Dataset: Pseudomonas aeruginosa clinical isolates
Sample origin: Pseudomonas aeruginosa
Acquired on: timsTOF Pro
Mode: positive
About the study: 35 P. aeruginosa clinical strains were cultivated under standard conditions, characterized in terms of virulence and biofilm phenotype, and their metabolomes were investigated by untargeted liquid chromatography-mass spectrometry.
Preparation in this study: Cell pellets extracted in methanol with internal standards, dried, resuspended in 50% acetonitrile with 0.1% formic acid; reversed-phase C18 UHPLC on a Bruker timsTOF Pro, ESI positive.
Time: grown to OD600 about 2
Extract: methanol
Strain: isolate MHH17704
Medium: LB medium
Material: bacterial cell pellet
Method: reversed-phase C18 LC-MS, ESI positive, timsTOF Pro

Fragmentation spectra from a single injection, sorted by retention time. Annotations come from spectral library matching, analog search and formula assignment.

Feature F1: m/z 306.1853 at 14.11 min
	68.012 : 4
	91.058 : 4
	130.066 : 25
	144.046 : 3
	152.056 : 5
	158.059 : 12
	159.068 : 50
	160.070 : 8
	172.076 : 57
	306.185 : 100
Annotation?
Ion C21H24NO+, likely [M+H]+ of C21H23NO; structure open. Confidence 0.93.
Peak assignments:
  130.066 = C9H8N+
  158.059 = C10H8NO+
  159.068 = C10H9NO+•
  172.076 = C11H10NO+
  306.185 = C21H24NO+ (precursor)

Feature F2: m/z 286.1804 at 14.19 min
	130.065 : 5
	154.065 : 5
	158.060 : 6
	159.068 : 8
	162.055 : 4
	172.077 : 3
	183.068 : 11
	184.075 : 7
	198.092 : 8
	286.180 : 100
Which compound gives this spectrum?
Level 3: C18H23NO2 | [M+H]+ | C(C=CCc1c(C)c(O)c2ccccc2[n+]1[O-])CCCC or isomer.
Peak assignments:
  130.065 = C9H8N+
  158.060 = C10H8NO+
  159.068 = C10H9NO+•
  162.055 = C9H8NO2+
  172.077 = C11H10NO+
  183.068 = C12H9NO+•
  184.075 = C12H10NO+
  198.092 = C13H12NO+
  286.180 = C18H24NO2+ (precursor)

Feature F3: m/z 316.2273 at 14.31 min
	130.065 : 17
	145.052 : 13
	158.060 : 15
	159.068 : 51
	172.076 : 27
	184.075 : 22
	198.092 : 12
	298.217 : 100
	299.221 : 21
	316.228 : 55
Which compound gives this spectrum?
Ion C20H30NO2+, likely [M+H]+ of C20H29NO2; structure open. Confidence 0.95.
Peak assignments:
  130.065 = C9H8N+
  145.052 = C9H7NO+•
  158.060 = C10H8NO+
  159.068 = C10H9NO+•
  172.076 = C11H10NO+
  298.217 = C20H28NO+
  316.228 = C20H30NO2+ (precursor)
Chance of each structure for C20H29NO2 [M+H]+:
  CCCCCCCCC(O)CCc1cc(=O)c2ccccc2[nH]1 (in silico) (0.04)
  1-oxido-2-undecyl-1H-quinolin-1-ium-4-one, CCCCCCCCCCCC1=CC(=O)c2ccccc2[NH+]1[O-] (0.03)
  CCCCCCCCCC(O)Cc1cc(=O)c2ccccc2[nH]1 (in silico) (0.03)
  none of these (0.90)

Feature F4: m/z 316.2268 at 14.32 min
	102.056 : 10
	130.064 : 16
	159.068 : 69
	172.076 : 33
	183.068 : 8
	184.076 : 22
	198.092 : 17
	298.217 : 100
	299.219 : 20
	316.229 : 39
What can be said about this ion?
Ion C20H30NO2+, likely [M+H]+ of C20H29NO2; structure open. Confidence 0.97.
Peak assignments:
  130.064 = C9H8N+
  159.068 = C10H9NO+•
  172.076 = C11H10NO+
  298.217 = C20H28NO+
  316.229 = C20H30NO2+ (precursor)
Chance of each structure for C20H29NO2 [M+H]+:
  CCCCCCCCC(O)CCc1cc(=O)c2ccccc2[nH]1 (in silico) (0.04)
  1-oxido-2-undecyl-1H-quinolin-1-ium-4-one, CCCCCCCCCCCC1=CC(=O)c2ccccc2[NH+]1[O-] (0.03)
  CCCCCCCCCC(O)Cc1cc(=O)c2ccccc2[nH]1 (in silico) (0.03)
  none of these (0.90)

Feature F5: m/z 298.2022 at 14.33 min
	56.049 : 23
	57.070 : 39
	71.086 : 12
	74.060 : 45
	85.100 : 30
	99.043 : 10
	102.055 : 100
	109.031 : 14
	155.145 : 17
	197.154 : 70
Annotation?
C16H27NO4, seen as [M+H]+; assigned to 3-oxo-C12 homoserine lactone, CCCCCCCCCC(=O)CC(=O)NC1CCOC1=O. Confidence 0.91.
Peak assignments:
  56.049 = C3H6N+
  57.070 = C4H9+
  71.086 = C5H11+
  74.060 = C3H8NO+
  85.100 = C6H13+
  99.043 = C5H7O2+
  102.055 = C4H8NO2+
  197.154 = C12H21O2+
Chance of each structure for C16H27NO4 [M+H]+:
  3-oxo-C12 homoserine lactone, CCCCCCCCCC(=O)CC(=O)NC1CCOC1=O (0.91)
  none of these (0.09)

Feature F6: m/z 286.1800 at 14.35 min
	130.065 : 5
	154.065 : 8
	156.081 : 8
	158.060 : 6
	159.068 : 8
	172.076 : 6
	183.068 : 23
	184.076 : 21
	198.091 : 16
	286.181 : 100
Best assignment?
[M+H]+ of C18H23NO2; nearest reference CCCCCC=CCc1c(C)c(O)c2ccccc2[n+]1[O-], or a close isomer.
Peak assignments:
  130.065 = C9H8N+
  156.081 = C11H10N+
  158.060 = C10H8NO+
  159.068 = C10H9NO+•
  172.076 = C11H10NO+
  183.068 = C12H9NO+•
  184.076 = C12H10NO+
  198.091 = C13H12NO+
  286.181 = C18H24NO2+ (precursor)

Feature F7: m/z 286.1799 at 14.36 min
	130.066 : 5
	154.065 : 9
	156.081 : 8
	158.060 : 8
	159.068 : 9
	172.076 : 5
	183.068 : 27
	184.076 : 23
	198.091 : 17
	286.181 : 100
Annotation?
Level 3: C18H23NO2 | [M+H]+ | CCCCCC=CCc1c(C)c(O)c2ccccc2[n+]1[O-] or isomer.
Peak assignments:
  130.066 = C9H8N+
  156.081 = C11H10N+
  158.060 = C10H8NO+
  159.068 = C10H9NO+•
  172.076 = C11H10NO+
  183.068 = C12H9NO+•
  184.076 = C12H10NO+
  198.091 = C13H12NO+
  286.181 = C18H24NO2+ (precursor)

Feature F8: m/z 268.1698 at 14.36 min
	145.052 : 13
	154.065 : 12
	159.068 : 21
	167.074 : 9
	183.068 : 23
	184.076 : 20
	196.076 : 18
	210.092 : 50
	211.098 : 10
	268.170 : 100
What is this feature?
Level 4: C18H21NO | [M+H]+.
Peak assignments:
  145.052 = C9H7NO+•
  154.065 = C11H8N+
  159.068 = C10H9NO+•
  167.074 = C12H9N+•
  183.068 = C12H9NO+•
  184.076 = C12H10NO+
  196.076 = C13H10NO+
  210.092 = C14H12NO+
  268.170 = C18H22NO+ (precursor)
